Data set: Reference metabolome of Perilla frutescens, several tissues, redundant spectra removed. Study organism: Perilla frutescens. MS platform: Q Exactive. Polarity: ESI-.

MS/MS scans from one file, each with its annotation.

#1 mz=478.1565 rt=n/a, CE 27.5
191.108, 4; 167.108, 12 [C10H15O2-]; 101.024, 5 [C4H5O3-]; 73.030, 9 [C3H5O2-]; 71.014, 4 [C3H3O2-]; 61.988, 100; 59.014, 11 [C2H3O2-]
ID: Level 4: C19H28NO13-.

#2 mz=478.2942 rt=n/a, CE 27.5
478.294, 54 [C23H45NO7P- precursor]; 171.006, 19 [C3H8O6P-]; 152.996, 15 [C3H6O5P-]; 96.970, 9 [H2O4P-]; 78.959, 100 [O3P-]
ID: Likely formula C23H46NO7P ([M-H]-, ion C23H45NO7P-). Estimated probability 0.99.
Ranked candidates for C23H46NO7P [M-H]-: 0.49 GP-NAE 18:1, CCCCCCCCC=CCCCCCCCC(=O)NCCOP(=O)(O)OCC(O)CO; 0.08 CCCCCCCCC=CCCCCCCCC(=O)C(CN)OP(=O)(O)OCC(O)CO; 0.43 not listed

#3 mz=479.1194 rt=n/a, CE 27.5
479.119, 77 [C22H23O12- precursor]; 360.101, 4; 359.098, 60 [C15H19O10-]; 317.197, 4; 281.067, 14 [C13H13O7-]; 198.049, 5; 197.045, 100 [C9H9O5-]; 179.035, 53 [C9H7O4-]; 151.040, 4; 137.024, 15 [C7H5O3-]; 135.045, 58 [C8H7O2-]; 123.045, 31 [C7H7O2-]; 101.025, 6 [C4H5O3-]; 93.034, 9 [C6H5O-]; 89.024, 4; 72.993, 88 [C2HO3-]; 71.014, 10 [C3H3O2-]; 59.014, 13 [C2H3O2-]
ID: Likely formula C22H24O12 ([M-H]-, ion C22H23O12-). Estimated probability 0.72.

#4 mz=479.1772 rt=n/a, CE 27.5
479.175, 5 [C20H31O13- precursor]; 348.175, 10; 347.171, 100 [C16H27O8-]; 317.196, 7; 317.115, 6; 152.011, 9; 149.009, 11 [C4H5O6-]; 113.024, 9 [C5H5O3-]; 108.022, 6; 101.024, 20 [C4H5O3-]; 89.025, 8 [C3H5O3-]; 87.009, 9 [C3H3O3-]; 85.030, 11 [C4H5O2-]; 83.014, 5 [C4H3O2-]; 73.029, 8 [C3H5O2-]; 72.994, 4 [C2HO3-]; 71.014, 22 [C3H3O2-]; 59.014, 24 [C2H3O2-]
ID: Ion formula C20H31O13-; adduct and structure open. Estimated probability 0.92.

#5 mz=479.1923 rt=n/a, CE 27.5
479.192, 33 [C24H31O10- precursor]; 419.171, 6; 188.043, 5; 187.040, 75 [C11H7O3-]; 163.040, 17 [C9H7O3-]; 146.033, 5; 145.030, 100 [C9H5O2-]; 143.050, 46 [C10H7O-]; 119.050, 24 [C8H7O-]; 117.035, 34 [C8H5O-]; 68.998, 5 [C3HO2-]; 59.014, 30 [C2H3O2-]
ID: Likely formula C24H32O10 ([M-H]-, ion C24H31O10-). Estimated probability 0.98.

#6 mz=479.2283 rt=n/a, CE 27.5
479.229, 47 [C25H35O9- precursor]; 437.219, 4; 419.208, 6 [C23H31O7-]; 261.055, 21; 227.067, 17; 187.040, 45 [C11H7O3-]; 183.078, 7; 163.040, 10 [C9H7O3-]; 155.083, 4; 146.033, 4; 145.030, 100 [C9H5O2-]; 143.050, 24 [C10H7O-]; 119.050, 17 [C8H7O-]; 117.035, 29 [C8H5O-]; 74.025, 4; 71.014, 4; 68.998, 4 [C3HO2-]; 59.014, 9 [C2H3O2-]
ID: Likely formula C25H36O9 ([M-H]-, ion C25H35O9-). Estimated probability 0.95.

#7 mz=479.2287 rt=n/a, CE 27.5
479.228, 31 [C25H35O9- precursor]; 419.207, 5 [C23H31O7-]; 163.040, 8 [C9H7O3-]; 146.033, 5; 145.030, 100 [C9H5O2-]; 119.050, 7 [C8H7O-]; 117.035, 28 [C8H5O-]; 59.014, 6 [C2H3O2-]
ID: Likely formula C25H36O9 ([M-H]-, ion C25H35O9-). Estimated probability 0.85.

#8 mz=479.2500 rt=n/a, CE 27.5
87.045, 6 [C4H7O2-]; 59.014, 100 [C2H3O2-]
ID: Ion formula C22H39O11-; adduct and structure open. Estimated probability 0.98.

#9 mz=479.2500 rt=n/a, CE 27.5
479.250, 100 [C22H39O11- precursor]; 348.175, 4; 347.171, 33 [C16H27O8-]; 317.197, 24; 173.118, 4 [C9H17O3-]; 119.035, 4 [C4H7O4-]; 113.025, 8 [C5H5O3-]; 101.061, 3 [C5H9O2-]; 101.024, 14 [C4H5O3-]; 89.025, 12 [C3H5O3-]; 87.009, 4 [C3H3O3-]; 85.030, 7 [C4H5O2-]; 83.014, 3 [C4H3O2-]; 73.029, 5 [C3H5O2-]; 72.993, 4 [C2HO3-]; 71.014, 21 [C3H3O2-]; 61.988, 3; 59.014, 39 [C2H3O2-]
ID: Likely formula C22H40O11 ([M-H]-, ion C22H39O11-). Estimated probability 0.98.

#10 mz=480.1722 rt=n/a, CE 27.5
219.051, 4 [C8H11O7-]; 161.024, 7 [C9H5O3-]; 145.030, 9 [C9H5O2-]; 135.045, 4 [C8H7O2-]; 113.025, 5 [C5H5O3-]; 101.024, 4 [C4H5O3-]; 99.009, 8 [C4H3O3-]; 87.009, 19 [C3H3O3-]; 85.029, 4; 71.014, 3; 61.988, 100; 59.014, 12 [C2H3O2-]
ID: Level 4: C19H30NO13-.

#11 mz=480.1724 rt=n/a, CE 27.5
172.062, 5 [C7H10NO4-]; 163.077, 5 [C10H11O2-]; 161.025, 5 [C9H5O3-]; 154.051, 10 [C7H8NO3-]; 148.053, 10; 128.072, 3; 120.997, 7; 112.041, 5 [C5H6NO2-]; 101.024, 3; 89.024, 3; 71.014, 4; 61.988, 100; 59.014, 40 [C2H3O2-]
ID: Formula only (level 4): ion C19H30NO13-; adduct uncertain.

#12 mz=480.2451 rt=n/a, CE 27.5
421.208, 4; 289.166, 5 [C14H25O6-]; 135.045, 4; 71.014, 4; 61.988, 100; 59.014, 4 [C2H3O2-]
ID: Formula only (level 4): ion C21H38NO11-; adduct uncertain.

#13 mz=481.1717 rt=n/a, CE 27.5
481.171, 100 [C23H29O11- precursor]; 315.073, 2; 183.103, 2; 153.019, 22 [C7H5O4-]; 152.012, 67 [C7H4O4-•]; 145.030, 2; 123.009, 3; 109.030, 47 [C6H5O2-]; 108.022, 66 [C6H4O2-•]; 95.014, 2; 85.030, 4 [C4H5O2-]; 71.014, 3 [C3H3O2-]
ID: Likely formula C23H30O11 ([M-H]-, ion C23H29O11-). Estimated probability 1.00.
Ranked candidates for C23H30O11 [M-H]-: 0.15 CC(C)(O)C1CC=C(C(=O)OCC2OC(Oc3ccc(O)c(C(=O)O)c3)C(O)C(O)C2O)CC1 (in silico); 0.85 not listed

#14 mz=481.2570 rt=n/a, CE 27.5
481.257, 97 [C22H42O9P- precursor]; 254.220, 5; 253.217, 56 [C16H29O2-]; 245.043, 68 [C6H14O8P-]; 227.033, 9 [C6H12O7P-]; 171.007, 14 [C3H8O6P-]; 152.996, 100 [C3H6O5P-]; 96.970, 6 [H2O4P-]; 78.959, 70 [O3P-]; 70.007, 5
ID: lysophosphatidylglycerol; LPG 16:1; C22H43O9P; [M-H]-. The chain is known only by its carbons and double bonds.

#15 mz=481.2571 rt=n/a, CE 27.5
481.257, 45 [C22H42O9P- precursor]; 254.221, 8; 253.217, 67 [C16H29O2-]; 246.046, 3; 245.043, 100 [C6H14O8P-]; 227.033, 3; 171.006, 18 [C3H8O6P-]; 152.996, 64 [C3H6O5P-]; 96.970, 4 [H2O4P-]; 78.959, 48 [O3P-]
ID: lysophosphatidylglycerol; LPG 16:1; C22H43O9P; [M-H]-.

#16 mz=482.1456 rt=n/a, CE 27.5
482.146, 12 [C25H24NO9- precursor]; 163.040, 14 [C9H7O3-]; 146.033, 5; 145.030, 100 [C9H5O2-]; 119.050, 10 [C8H7O-]; 117.035, 29 [C8H5O-]
ID: Likely formula C25H25NO9 ([M-H]-, ion C25H24NO9-). Estimated probability 0.99.

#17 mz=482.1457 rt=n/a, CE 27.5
482.146, 16 [C25H24NO9- precursor]; 440.136, 8 [C23H22NO8-]; 422.124, 16; 163.040, 11 [C9H7O3-]; 161.025, 5 [C9H5O3-]; 146.033, 5; 145.030, 100 [C9H5O2-]; 119.050, 9 [C8H7O-]; 117.035, 28 [C8H5O-]; 71.014, 3; 59.014, 13 [C2H3O2-]
ID: Ion formula C25H24NO9-; adduct and structure open. Likely class: Organooxygen compounds. Estimated probability 0.99.

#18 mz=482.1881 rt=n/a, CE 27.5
179.035, 5 [C9H7O4-]; 161.046, 3; 161.025, 7 [C9H5O3-]; 145.029, 12 [C9H5O2-]; 137.024, 4 [C7H5O3-]; 135.045, 17 [C8H7O2-]; 117.035, 4; 113.024, 6 [C5H5O3-]; 101.024, 11 [C4H5O3-]; 89.024, 4; 83.014, 5 [C4H3O2-]; 73.029, 12 [C3H5O2-]; 71.014, 12 [C3H3O2-]; 61.988, 100; 59.014, 26 [C2H3O2-]
ID: Precursor ion composition C19H32NO13-; no structure assigned.

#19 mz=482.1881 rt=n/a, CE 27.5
161.046, 4 [C6H9O5-]; 145.030, 5 [C9H5O2-]; 113.024, 4; 101.025, 12 [C4H5O3-]; 83.014, 4; 73.029, 11 [C3H5O2-]; 71.014, 9 [C3H3O2-]; 61.988, 100; 59.014, 23 [C2H3O2-]
ID: Level 4: C19H32NO13-.

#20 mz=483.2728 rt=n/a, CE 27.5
483.273, 51 [C22H44O9P- precursor]; 256.237, 8; 255.233, 100 [C16H31O2-]; 227.032, 5 [C6H12O7P-]; 152.996, 27 [C3H6O5P-]; 78.959, 17 [O3P-]
ID: lysophosphatidylglycerol; LPG 16:0; C22H45O9P; [M-H]-.

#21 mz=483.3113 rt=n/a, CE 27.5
483.312, 100 [C30H43O5- precursor]; 454.304, 7; 453.301, 40 [C29H41O4-]
ID: Ion formula C30H43O5-; adduct and structure open. Estimated probability 0.99.

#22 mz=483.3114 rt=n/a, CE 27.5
483.312, 100 [C30H43O5- precursor]; 466.305, 4; 465.301, 24 [C30H41O4-]; 453.299, 2; 439.321, 1; 435.288, 3; 421.313, 4 [C29H41O2-]; 419.297, 1 [C29H39O2-]; 411.291, 2 [C27H39O3-]; 405.277, 1; 401.287, 1 [C29H37O-]; 391.301, 4 [C28H39O-]; 375.268, 2; 355.265, 3 [C24H35O2-]; 325.253, 1; 171.984, 1; 83.050, 7 [C5H7O-]; 59.014, 1
ID: Ion formula C30H43O5-; adduct and structure open. Estimated probability 1.00.

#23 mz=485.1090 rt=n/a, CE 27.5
485.107, 6 [C24H21O11- precursor]; 339.072, 6; 187.098, 3; 178.023, 5; 177.019, 100 [C9H5O4-]; 153.019, 8 [C7H5O4-]; 152.012, 22 [C7H4O4-•]; 133.030, 8 [C8H5O2-]; 125.097, 7 [C8H13O-]; 109.030, 10 [C6H5O2-]; 108.022, 17 [C6H4O2-•]; 105.035, 4
ID: Likely formula C24H22O11 ([M-H]-, ion C24H21O11-). Likely class: Coumarins and derivatives. Estimated probability 0.94.

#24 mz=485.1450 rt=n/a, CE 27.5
323.113, 18 [C16H19O7-]; 291.088, 16 [C15H15O6-]; 226.048, 13 [C10H10O6-•]; 209.045, 48 [C10H9O5-]; 208.038, 47 [C10H8O5-•]; 194.022, 16 [C9H6O5-•]; 181.051, 14 [C9H9O4-]; 179.035, 93 [C9H7O4-]; 177.019, 60 [C9H5O4-]; 161.024, 95 [C9H5O3-]; 150.032, 13 [C8H6O3-•]; 149.025, 19 [C8H5O3-]; 137.024, 20 [C7H5O3-]; 135.045, 100 [C8H7O2-]; 133.030, 27 [C8H5O2-]; 72.993, 62 [C2HO3-]; 61.988, 56; 59.014, 43 [C2H3O2-]
ID: Ion formula C25H25O10-; adduct and structure open. Estimated probability 0.98.

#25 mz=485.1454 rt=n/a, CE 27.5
291.088, 13 [C15H15O6-]; 209.045, 46 [C10H9O5-]; 208.038, 38 [C10H8O5-•]; 194.022, 21 [C9H6O5-•]; 193.014, 8 [C9H5O5-]; 179.035, 94 [C9H7O4-]; 177.019, 53 [C9H5O4-]; 175.076, 23 [C11H11O2-]; 161.024, 79 [C9H5O3-]; 150.032, 13 [C8H6O3-•]; 149.024, 33 [C8H5O3-]; 137.024, 19 [C7H5O3-]; 135.045, 100 [C8H7O2-]; 133.030, 22 [C8H5O2-]; 121.030, 8 [C7H5O2-]; 72.993, 45 [C2HO3-]; 71.014, 8 [C3H3O2-]; 59.014, 23 [C2H3O2-]
ID: Likely formula C25H26O10 ([M-H]-, ion C25H25O10-). Estimated probability 0.96.

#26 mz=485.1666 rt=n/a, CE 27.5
485.166, 100 [C22H29O12- precursor]; 441.176, 3; 339.073, 3 [C15H15O9-]; 187.098, 10 [C9H15O4-]; 178.022, 3; 177.019, 51 [C9H5O4-]; 161.024, 3 [C9H5O3-]; 153.020, 19 [C7H5O4-]; 152.012, 58 [C7H4O4-•]; 147.045, 5 [C9H7O2-]; 135.045, 8 [C8H7O2-]; 133.029, 6 [C8H5O2-]; 125.097, 17 [C8H13O-]; 109.030, 25 [C6H5O2-]; 108.022, 40 [C6H4O2-•]; 97.066, 3 [C6H9O-]; 73.029, 2 [C3H5O2-]; 59.014, 5 [C2H3O2-]
ID: Likely formula C22H30O12 ([M-H]-, ion C22H29O12-). Estimated probability 0.99.

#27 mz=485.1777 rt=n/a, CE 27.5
485.178, 100 [C21H29N2O11- precursor]; 323.124, 7; 305.114, 30 [C15H17N2O5-]; 229.098, 15 [C13H13N2O2-]; 203.083, 24 [C11H11N2O2-]; 190.070, 7; 189.067, 98 [C10H9N2O2-]; 179.035, 9 [C9H7O4-]; 175.088, 28 [C10H11N2O-]; 161.072, 66 [C9H9N2O-]; 160.064, 14 [C9H8N2O-•]; 119.035, 9 [C4H7O4-]; 113.024, 8 [C5H5O3-]; 101.025, 27 [C4H5O3-]; 96.960, 31; 89.024, 21 [C3H5O3-]; 71.014, 26 [C3H3O2-]; 59.014, 39 [C2H3O2-]
ID: Likely formula C21H30N2O11 ([M-H]-, ion C21H29N2O11-). Estimated probability 0.92.

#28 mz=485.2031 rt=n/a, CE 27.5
485.204, 100 [C23H33O11- precursor]; 221.082, 29 [C12H13O4-]; 195.103, 8 [C11H15O3-]; 177.092, 88 [C11H13O2-]; 137.024, 8 [C7H5O3-]; 135.082, 12 [C9H11O-]; 123.045, 8 [C7H7O2-]; 116.929, 18; 115.921, 11; 109.066, 18 [C7H9O-]; 101.024, 9 [C4H5O3-]; 99.926, 10; 95.050, 38 [C6H7O-]; 85.030, 11 [C4H5O2-]; 83.050, 20 [C5H7O-]; 81.035, 16 [C5H5O-]; 71.014, 17 [C3H3O2-]; 59.014, 58 [C2H3O2-]
ID: Ion formula C23H33O11-; adduct and structure open. Estimated probability 0.99.

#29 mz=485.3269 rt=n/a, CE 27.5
485.327, 100 [C30H45O5- precursor]; 468.320, 2; 467.316, 9 [C30H43O4-]; 441.338, 1 [C29H45O3-]; 437.306, 1 [C29H41O3-]; 423.327, 1 [C29H43O2-]; 421.312, 1 [C29H41O2-]; 413.306, 1; 405.316, 2 [C29H41O-]; 357.280, 1; 283.191, 2; 161.024, 1 [C9H5O3-]; 135.045, 1 [C8H7O2-]; 113.024, 1 [C5H5O3-]; 85.030, 1 [C4H5O2-]; 83.050, 3 [C5H7O-]; 71.014, 1 [C3H3O2-]; 59.014, 3 [C2H3O2-]
ID: Ion formula C30H45O5-; adduct and structure open. Estimated probability 1.00.
